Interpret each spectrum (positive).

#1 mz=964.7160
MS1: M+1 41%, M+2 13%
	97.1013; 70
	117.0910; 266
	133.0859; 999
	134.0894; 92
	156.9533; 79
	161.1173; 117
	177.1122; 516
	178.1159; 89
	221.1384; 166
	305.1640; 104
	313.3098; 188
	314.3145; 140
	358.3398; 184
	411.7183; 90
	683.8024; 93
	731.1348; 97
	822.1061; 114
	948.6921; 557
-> Ion C48H102NO17+, likely [M+NH4]+ of C48H98O17; structure open. (p = 0.92). It comes off at 2.8 min. Collision energy 35.
Chance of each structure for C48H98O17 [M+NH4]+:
CCCCCCCCCCCCCCCCOCCOCCOCCOCCOCCOCCOCCOCCOCCOCCOCCOCCOCCOCCOCCOCCO: 49%
not listed: 51%
Assigned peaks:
97.1013 = C7H13+
117.0910 = C6H13O2+
161.1173 = C8H17O3+
177.1122 = C8H17O4+
221.1384 = C10H21O5+
313.3098 = C20H41O2+

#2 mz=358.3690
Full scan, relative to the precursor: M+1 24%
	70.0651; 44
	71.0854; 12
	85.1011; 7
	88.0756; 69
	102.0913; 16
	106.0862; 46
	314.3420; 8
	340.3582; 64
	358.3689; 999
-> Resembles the [M+H]+ spectrum of Lauryldiethanolamine (CCCCCCCCCCCCN(CCO)CCO, m/z 274.2741); the precursor differs by +C6H12. Likely C22H47NO2, observed as [M+H]+. The formula is firmer than the structure. It comes off at 2.8 min. Collision energy 35.
Assigned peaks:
70.0651 = C4H8N+
71.0854 = C5H11+
85.1011 = C6H13+
88.0756 = C4H10NO+
102.0913 = C5H12NO+
106.0862 = C4H12NO2+
314.3420 = C20H44NO+ loss of C2H4O
340.3582 = C22H46NO+ loss of H2O
358.3689 = C22H48NO2+ (precursor)

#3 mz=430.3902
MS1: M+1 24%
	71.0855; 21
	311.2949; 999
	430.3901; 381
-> Composition C25H52NO4+; not identified further. (p = 0.93). It comes off at 2.9 min. Collision energy 35.
Chance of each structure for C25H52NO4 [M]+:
bis(2-hydroxyethyl)-methyl-(2-octadecanoyloxyethyl)azanium, CCCCCCCCCCCCCCCCCC(=O)OCC[N+](C)(CCO)CCO: 36%
not listed: 64%
Assigned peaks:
311.2949 = C20H39O2+ loss of C5H13NO2
430.3901 = C25H52NO4+ (precursor)

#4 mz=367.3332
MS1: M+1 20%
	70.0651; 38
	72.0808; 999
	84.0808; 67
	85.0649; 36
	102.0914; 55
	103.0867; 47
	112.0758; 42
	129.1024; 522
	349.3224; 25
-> Best ion formula, uncertain: C22H43N2O2+. (p = 0.73). It comes off at 3.0 min. Collision energy 35.
Assigned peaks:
72.0808 = C4H10N+
84.0808 = C5H10N+
102.0914 = C5H12NO+
103.0867 = C4H11N2O+
112.0758 = C6H10NO+
129.1024 = C6H13N2O+

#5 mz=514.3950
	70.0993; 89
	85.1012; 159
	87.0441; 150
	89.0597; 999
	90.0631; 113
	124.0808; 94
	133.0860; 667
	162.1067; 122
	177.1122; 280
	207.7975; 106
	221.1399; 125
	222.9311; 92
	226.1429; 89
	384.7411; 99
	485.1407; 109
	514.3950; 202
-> Ion C25H56NO9+, likely [M+NH4]+ of C25H52O9; structure open. Class: Organooxygen compounds. (p = 0.93). It comes off at 3.1 min. Collision energy 35.
Chance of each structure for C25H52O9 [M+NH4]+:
CCCCCCCCCOCCOCCOCCOCCOCCOCCOCCOCCO: 33%
not listed: 67%
Assigned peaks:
85.1012 = C6H13+
87.0441 = C4H7O2+
89.0597 = C4H9O2+
177.1122 = C8H17O4+
226.1429 = C12H20NO3+
514.3950 = C25H56NO9+ (precursor)

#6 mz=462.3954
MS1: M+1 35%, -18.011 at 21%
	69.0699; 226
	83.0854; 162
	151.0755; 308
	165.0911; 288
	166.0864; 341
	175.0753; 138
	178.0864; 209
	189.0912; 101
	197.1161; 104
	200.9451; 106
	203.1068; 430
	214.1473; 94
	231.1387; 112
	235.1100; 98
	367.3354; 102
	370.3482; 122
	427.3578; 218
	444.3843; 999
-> Best ion formula, uncertain: C29H52NO3+. (p = 0.66). It comes off at 3.1 min. Collision energy 35.
Assigned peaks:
69.0699 = C5H9+
83.0854 = C6H11+
151.0755 = C9H11O2+
165.0911 = C10H13O2+
166.0864 = C9H12NO2+
175.0753 = C11H11O2+
178.0864 = C10H12NO2+
189.0912 = C12H13O2+
203.1068 = C13H15O2+
231.1387 = C15H19O2+
367.3354 = C27H43+ loss of C2H9NO3
370.3482 = C26H44N+ loss of C3H8O3
427.3578 = C29H47O2+ loss of H2O + NH3
444.3843 = C29H50NO2+ loss of H2O

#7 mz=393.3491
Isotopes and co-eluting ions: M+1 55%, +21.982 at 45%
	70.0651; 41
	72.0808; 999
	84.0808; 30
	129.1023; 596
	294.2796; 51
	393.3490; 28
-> Level 4: C24H44N2O2 | [M+H]+. It comes off at 3.1 min. Collision energy 35.
Assigned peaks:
70.0651 = C4H8N+
72.0808 = C4H10N+
129.1023 = C6H13N2O+
294.2796 = C19H36NO+ loss of C5H9NO
393.3490 = C24H45N2O2+ (precursor)

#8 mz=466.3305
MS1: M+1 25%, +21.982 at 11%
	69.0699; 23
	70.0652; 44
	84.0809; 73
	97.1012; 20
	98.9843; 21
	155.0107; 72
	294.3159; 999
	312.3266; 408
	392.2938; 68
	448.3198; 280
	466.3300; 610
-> Ion C23H49NO6P+, likely [M+H]+ of C23H48NO6P; structure open. (p = 0.96). It comes off at 3.1 min. Collision energy 35.
Assigned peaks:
70.0652 = C4H8N+
84.0809 = C5H10N+
155.0107 = C3H8O5P+
294.3159 = C20H40N+ loss of C3H9O6P
312.3266 = C20H42NO+ loss of C3H7O5P
392.2938 = C20H43NO4P+ loss of C3H6O2
448.3198 = C23H47NO5P+ loss of H2O
466.3300 = C23H49NO6P+ (precursor)

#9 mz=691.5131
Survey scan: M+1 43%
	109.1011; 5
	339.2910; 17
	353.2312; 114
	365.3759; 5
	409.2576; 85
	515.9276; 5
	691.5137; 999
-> Ion C39H72NaO8+, likely [M+Na]+ of C39H72O8; structure open. (p = 0.95). It comes off at 3.3 min. Collision energy 35.
Assigned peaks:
109.1011 = C8H13+
691.5137 = C39H72NaO8+ (precursor)

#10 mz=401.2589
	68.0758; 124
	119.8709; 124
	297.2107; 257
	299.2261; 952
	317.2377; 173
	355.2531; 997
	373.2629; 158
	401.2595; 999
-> C19H37N4O3S+ fits the precursor and fragments; [M+H]+ of C19H36N4O3S. Structure not assigned. It comes off at 3.6 min. Collision energy 35.
Assigned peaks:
297.2107 = C15H29N4S+ loss of C4H8O3
299.2261 = C15H31N4S+ loss of C4H6O3
317.2377 = C15H33N4OS+ loss of C4H4O2
355.2531 = C18H35N4OS+ loss of CH2O2
373.2629 = C18H37N4O2S+ loss of CO
401.2595 = C19H37N4O3S+ (precursor)

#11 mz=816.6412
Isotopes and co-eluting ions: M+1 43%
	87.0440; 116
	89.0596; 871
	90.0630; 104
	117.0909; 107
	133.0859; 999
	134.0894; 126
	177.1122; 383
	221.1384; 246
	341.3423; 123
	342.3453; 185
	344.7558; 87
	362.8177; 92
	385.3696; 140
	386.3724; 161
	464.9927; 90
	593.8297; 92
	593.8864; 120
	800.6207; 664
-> Ion C42H90NO13+, likely [M+NH4]+ of C42H86O13; structure open. (p = 0.95). It comes off at 3.7 min. Collision energy 35.
Chance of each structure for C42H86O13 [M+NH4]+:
CCCCCCCCCCCCCCCCCCOCCOCCOCCOCCOCCOCCOCCOCCOCCOCCOCCOCCO: 50%
CCCCCCCCC(CCCCCCCC)COCCOCCOCCOCCOCCOCCOCCOCCOCCOCCOCCOCCO: 3%
not listed: 47%
Assigned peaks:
87.0440 = C4H7O2+
89.0596 = C4H9O2+
117.0909 = C6H13O2+
177.1122 = C8H17O4+
221.1384 = C10H21O5+
341.3423 = C22H45O2+
385.3696 = C27H47N+•

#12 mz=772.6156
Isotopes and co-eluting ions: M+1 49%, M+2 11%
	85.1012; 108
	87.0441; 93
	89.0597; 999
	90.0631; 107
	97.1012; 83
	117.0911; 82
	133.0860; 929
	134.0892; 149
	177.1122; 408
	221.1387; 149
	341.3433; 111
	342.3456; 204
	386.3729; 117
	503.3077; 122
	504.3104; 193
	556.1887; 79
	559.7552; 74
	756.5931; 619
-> Ion C40H86NO12+, likely [M+NH4]+ of C40H82O12; structure open. Class: Organooxygen compounds. (p = 0.94). It comes off at 3.8 min. Collision energy 35.
Chance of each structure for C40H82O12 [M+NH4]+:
CCCCCCCCCCCCCCCCCCOCCOCCOCCOCCOCCOCCOCCOCCOCCOCCOCCO: 49%
not listed: 51%
Assigned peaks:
85.1012 = C6H13+
87.0441 = C4H7O2+
89.0597 = C4H9O2+
97.1012 = C7H13+
117.0911 = C6H13O2+
177.1122 = C8H17O4+
221.1387 = C10H21O5+
503.3077 = C22H47O12+

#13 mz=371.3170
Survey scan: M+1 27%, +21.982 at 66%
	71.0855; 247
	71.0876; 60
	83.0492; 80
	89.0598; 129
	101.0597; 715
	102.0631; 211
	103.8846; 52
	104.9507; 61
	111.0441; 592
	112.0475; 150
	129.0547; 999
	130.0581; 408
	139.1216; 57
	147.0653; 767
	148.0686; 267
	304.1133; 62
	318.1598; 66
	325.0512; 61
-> Formula C22H42O4, ion [M+H]+. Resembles Di(2-ethylhexyl) adipate (CCCCC(CC)COC(=O)CCCCC(=O)OCC(CC)CCCC) but not peak for peak; possibly an isomer. It comes off at 3.8 min. Collision energy 35.
Assigned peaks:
71.0855 = C5H11+
83.0492 = C5H7O+
101.0597 = C5H9O2+
111.0441 = C6H7O2+
129.0547 = C6H9O3+
147.0653 = C6H11O4+

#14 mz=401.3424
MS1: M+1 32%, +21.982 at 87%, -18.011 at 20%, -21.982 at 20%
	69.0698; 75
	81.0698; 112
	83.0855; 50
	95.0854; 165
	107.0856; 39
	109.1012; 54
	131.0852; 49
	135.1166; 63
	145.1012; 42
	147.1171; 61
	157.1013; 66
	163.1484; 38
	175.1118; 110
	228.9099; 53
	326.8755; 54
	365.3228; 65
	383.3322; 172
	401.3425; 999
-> Composition C27H45O2+; not identified further. (p = 1.00). It comes off at 3.9 min. Collision energy 35.
Assigned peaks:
69.0698 = C5H9+
81.0698 = C6H9+
83.0855 = C6H11+
95.0854 = C7H11+
107.0856 = C8H11+
109.1012 = C8H13+
131.0852 = C10H11+
135.1166 = C10H15+
145.1012 = C11H13+
147.1171 = C11H15+
157.1013 = C12H13+
163.1484 = C12H19+
175.1118 = C12H15O+
383.3322 = C27H43O+ loss of H2O
401.3425 = C27H45O2+ (precursor)

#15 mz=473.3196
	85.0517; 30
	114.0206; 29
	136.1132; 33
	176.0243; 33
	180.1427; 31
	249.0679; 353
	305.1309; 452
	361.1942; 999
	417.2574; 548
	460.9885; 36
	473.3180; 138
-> Ion C29H46O3P+, likely [M+H]+ of C29H45O3P; structure open. Class: Benzene and substituted derivatives. (p = 0.91). It comes off at 4.0 min. Collision energy 35.
Chance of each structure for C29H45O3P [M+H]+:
CC(C)(C)c1ccc(OP(C)(=O)Oc2ccc(C(C)(C)C)cc2C(C)(C)C)c(C(C)(C)C)c1: 25%
bis(2,4-ditert-butylphenyl) methyl phosphite, COP(Oc1ccc(C(C)(C)C)cc1C(C)(C)C)Oc1ccc(C(C)(C)C)cc1C(C)(C)C: 14%
Cc1cc(C(C)(C)C)c(OP(O)Oc2ccc(C(C)(C)C)cc2C(C)(C)C)c(C(C)(C)C)c1: 11%
not listed: 50%
Assigned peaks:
249.0679 = C13H14O3P+
305.1309 = C17H22O3P+ loss of C12H24
361.1942 = C21H30O3P+ loss of C8H16
473.3180 = C29H46O3P+ (precursor)

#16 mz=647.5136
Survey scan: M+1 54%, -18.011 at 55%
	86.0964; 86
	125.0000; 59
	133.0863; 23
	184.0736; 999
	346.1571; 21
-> sphingomyelin; SM 30:1;O2; C35H71N2O6P; [M+H]+. Sum composition; the individual chains are not resolved. It comes off at 4.2 min. Collision energy 35.
Assigned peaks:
86.0964 = C5H12N+
125.0000 = C2H6O4P+
184.0736 = C5H15NO4P+

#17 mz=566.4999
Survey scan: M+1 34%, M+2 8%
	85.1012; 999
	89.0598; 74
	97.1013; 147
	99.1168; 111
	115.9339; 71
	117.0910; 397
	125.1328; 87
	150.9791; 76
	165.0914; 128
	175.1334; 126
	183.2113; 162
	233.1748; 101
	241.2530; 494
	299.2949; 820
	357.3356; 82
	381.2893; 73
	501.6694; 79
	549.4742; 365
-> Ion C31H68NO7+, likely [M+NH4]+ of C31H64O7; structure open. (p = 0.93). It comes off at 4.2 min. Collision energy 35.
Chance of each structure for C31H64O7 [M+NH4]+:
CCCCCCCCCCCCCOCC(C)OCC(C)OCC(C)OCC(C)OCC(C)OCC(C)O (in silico): 18%
not listed: 82%
Assigned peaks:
85.1012 = C6H13+
97.1013 = C7H13+
99.1168 = C7H15+
117.0910 = C6H13O2+
125.1328 = C9H17+
165.0914 = C10H13O2+
175.1334 = C9H19O3+
183.2113 = C13H27+
233.1748 = C12H25O4+
241.2530 = C16H33O+
299.2949 = C19H39O2+
549.4742 = C31H65O7+ loss of NH3

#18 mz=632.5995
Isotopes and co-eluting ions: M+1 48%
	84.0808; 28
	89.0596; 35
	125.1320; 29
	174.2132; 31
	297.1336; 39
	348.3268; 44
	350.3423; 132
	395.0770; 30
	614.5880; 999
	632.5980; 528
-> Composition C41H78NO3+; not identified further. (p = 0.97). It comes off at 4.2 min. Collision energy 35.
Chance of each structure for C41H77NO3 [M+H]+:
CCCCCCCCC=CCCCCCCCC(=O)C(C)(C(=O)CCCCCCCC=CCCCCCCCC)N(C)C(C)O: 7%
CCCCCCCCC=CCCCCCCCC(=O)C(C)(C(=O)CCCCCCCC=CCCCCCCCC)C(C)(O)CN: 3%
not listed: 90%
Assigned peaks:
348.3268 = C23H42NO+
350.3423 = C23H44NO+
614.5880 = C41H76NO2+ loss of H2O
632.5980 = C41H78NO3+ (precursor)

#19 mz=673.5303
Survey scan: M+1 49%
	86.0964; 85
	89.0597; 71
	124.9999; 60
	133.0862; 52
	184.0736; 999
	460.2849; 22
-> Fragments are those of a sphingomyelin. Mass fits SM 32:2;O2, C37H73N2O6P, as [M+H]+. Sum composition; the individual chains are not resolved. It comes off at 4.3 min. Collision energy 35.
Assigned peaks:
86.0964 = C5H12N+
124.9999 = C2H6O4P+
184.0736 = C5H15NO4P+

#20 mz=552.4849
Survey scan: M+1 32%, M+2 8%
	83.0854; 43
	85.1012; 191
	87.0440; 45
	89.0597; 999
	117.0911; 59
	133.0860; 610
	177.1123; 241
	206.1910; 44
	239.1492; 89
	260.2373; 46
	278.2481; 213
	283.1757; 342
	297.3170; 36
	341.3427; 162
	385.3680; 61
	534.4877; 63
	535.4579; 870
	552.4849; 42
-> Composition C30H66NO7+; not identified further. (p = 0.99). It comes off at 4.3 min. Collision energy 35.
Assigned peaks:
83.0854 = C6H11+
85.1012 = C6H13+
87.0440 = C4H7O2+
117.0911 = C6H13O2+
206.1910 = C14H24N+
239.1492 = C10H23O6+
260.2373 = C18H30N+
278.2481 = C18H32NO+
283.1757 = C12H27O7+
535.4579 = C30H63O7+ loss of NH3
552.4849 = C30H66NO7+ (precursor)

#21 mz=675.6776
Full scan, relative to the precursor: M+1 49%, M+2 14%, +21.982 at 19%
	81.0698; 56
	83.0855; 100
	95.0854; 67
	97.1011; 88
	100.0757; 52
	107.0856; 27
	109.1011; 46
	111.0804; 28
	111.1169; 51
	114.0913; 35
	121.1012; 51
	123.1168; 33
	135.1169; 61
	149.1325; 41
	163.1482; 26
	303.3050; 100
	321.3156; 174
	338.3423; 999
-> Composition C44H87N2O2+; not identified further. (p = 0.98). It comes off at 4.6 min. Collision energy 35.
Assigned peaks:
81.0698 = C6H9+
83.0855 = C6H11+
95.0854 = C7H11+
97.1011 = C7H13+
100.0757 = C5H10NO+
109.1011 = C8H13+
111.1169 = C8H15+
121.1012 = C9H13+
135.1169 = C10H15+
149.1325 = C11H17+
303.3050 = C22H39+
321.3156 = C22H41O+
338.3423 = C22H44NO+

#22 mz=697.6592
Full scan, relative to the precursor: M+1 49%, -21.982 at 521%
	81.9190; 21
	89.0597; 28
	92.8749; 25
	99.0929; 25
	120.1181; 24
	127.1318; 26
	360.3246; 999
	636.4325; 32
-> Composition C44H86N2NaO2+; not identified further. This ion alone may not settle the call. (p = 0.97). It comes off at 4.6 min. Collision energy 35.
Assigned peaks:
360.3246 = C22H43NNaO+

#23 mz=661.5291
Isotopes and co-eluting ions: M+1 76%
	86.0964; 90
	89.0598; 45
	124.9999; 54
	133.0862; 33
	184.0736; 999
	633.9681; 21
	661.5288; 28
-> SM 31:1;O2, C36H73N2O6P, [M+H]+; sphingomyelin by its class-specific fragments. It comes off at 4.7 min. Collision energy 35.
Assigned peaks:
86.0964 = C5H12N+
124.9999 = C2H6O4P+
184.0736 = C5H15NO4P+
661.5288 = C36H74N2O6P+ (precursor)

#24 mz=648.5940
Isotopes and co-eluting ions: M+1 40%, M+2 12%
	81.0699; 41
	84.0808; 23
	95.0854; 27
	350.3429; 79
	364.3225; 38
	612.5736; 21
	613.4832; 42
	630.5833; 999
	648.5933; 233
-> Ion C41H78NO4+, likely [M+H]+ of C41H77NO4; structure open. (p = 0.87). It comes off at 4.8 min. Collision energy 35.
Assigned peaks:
81.0699 = C6H9+
350.3429 = C23H44NO+
630.5833 = C41H76NO3+ loss of H2O
648.5933 = C41H78NO4+ (precursor)

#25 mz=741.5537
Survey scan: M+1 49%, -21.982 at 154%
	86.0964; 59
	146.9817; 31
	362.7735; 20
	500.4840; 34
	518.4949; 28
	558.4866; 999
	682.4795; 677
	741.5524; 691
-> Ion C39H79N2NaO7P+, likely [M+Na]+ of C39H79N2O7P; structure open. (p = 0.94). It comes off at 4.8 min. Collision energy 35.
Assigned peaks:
86.0964 = C5H12N+
682.4795 = C36H70NNaO7P+ loss of C3H9N
741.5524 = C39H79N2NaO7P+ (precursor)

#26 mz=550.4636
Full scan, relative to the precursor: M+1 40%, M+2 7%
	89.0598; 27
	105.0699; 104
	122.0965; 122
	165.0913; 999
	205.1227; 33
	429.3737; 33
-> Best ion formula, uncertain: C37H60NO2+. (p = 0.60). It comes off at 4.8 min. Collision energy 35.
Assigned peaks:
105.0699 = C8H9+
122.0965 = C8H12N+
165.0913 = C10H13O2+

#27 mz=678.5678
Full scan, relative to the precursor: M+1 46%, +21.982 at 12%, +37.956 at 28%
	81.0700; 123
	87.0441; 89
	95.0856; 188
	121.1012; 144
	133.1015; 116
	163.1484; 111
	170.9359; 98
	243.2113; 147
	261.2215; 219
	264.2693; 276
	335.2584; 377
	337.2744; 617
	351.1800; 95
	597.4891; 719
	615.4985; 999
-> Composition C41H76NO6+; not identified further. (p = 0.97). It comes off at 4.9 min. Collision energy 35.
Assigned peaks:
81.0700 = C6H9+
87.0441 = C4H7O2+
95.0856 = C7H11+
121.1012 = C9H13+
163.1484 = C12H19+
243.2113 = C18H27+
261.2215 = C18H29O+
264.2693 = C18H34N+
335.2584 = C21H35O3+
337.2744 = C21H37O3+
351.1800 = C19H27O6+
597.4891 = C39H65O4+ loss of C2H11NO2
615.4985 = C39H67O5+ loss of C2H9NO

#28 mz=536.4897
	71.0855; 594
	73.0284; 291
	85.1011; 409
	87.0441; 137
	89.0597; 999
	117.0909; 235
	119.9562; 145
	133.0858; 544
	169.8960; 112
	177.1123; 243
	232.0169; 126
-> Ion C30H66NO6+, likely [M+NH4]+ of C30H62O6; structure open. (p = 0.93). It comes off at 5.2 min. Collision energy 35.
Chance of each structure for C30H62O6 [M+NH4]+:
CCCCCCCCCCCCCCCCCCCCOCCOCCOCCOCCOCCO (in silico): 17%
not listed: 83%
Assigned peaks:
71.0855 = C5H11+
73.0284 = C3H5O2+
85.1011 = C6H13+
87.0441 = C4H7O2+
117.0909 = C6H13O2+

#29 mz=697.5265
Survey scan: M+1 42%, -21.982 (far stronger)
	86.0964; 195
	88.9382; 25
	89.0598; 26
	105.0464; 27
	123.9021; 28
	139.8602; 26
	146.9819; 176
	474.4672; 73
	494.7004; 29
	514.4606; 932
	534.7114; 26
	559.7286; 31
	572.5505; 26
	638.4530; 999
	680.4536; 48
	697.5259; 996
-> [M+Na]+ of SM 32:1;O2, C37H75N2O6P. (p = 0.95). It comes off at 5.3 min. Collision energy 35.
Assigned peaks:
86.0964 = C5H12N+
146.9819 = C2H5NaO4P+
474.4672 = C32H60NO+
638.4530 = C34H66NNaO6P+ loss of C3H9N
697.5259 = C37H75N2NaO6P+ (precursor)

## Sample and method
Organism or sample type: Homo sapiens
MS platform: Obitrap ID-X Tribrid
Run details: material: tibial bone; decomposition stage: Fresh; method: reversed-phase C18, positive ESI, lipidomics; time: 2-10 days (fresh, pre-placement); clinical group: deceased body donor
Data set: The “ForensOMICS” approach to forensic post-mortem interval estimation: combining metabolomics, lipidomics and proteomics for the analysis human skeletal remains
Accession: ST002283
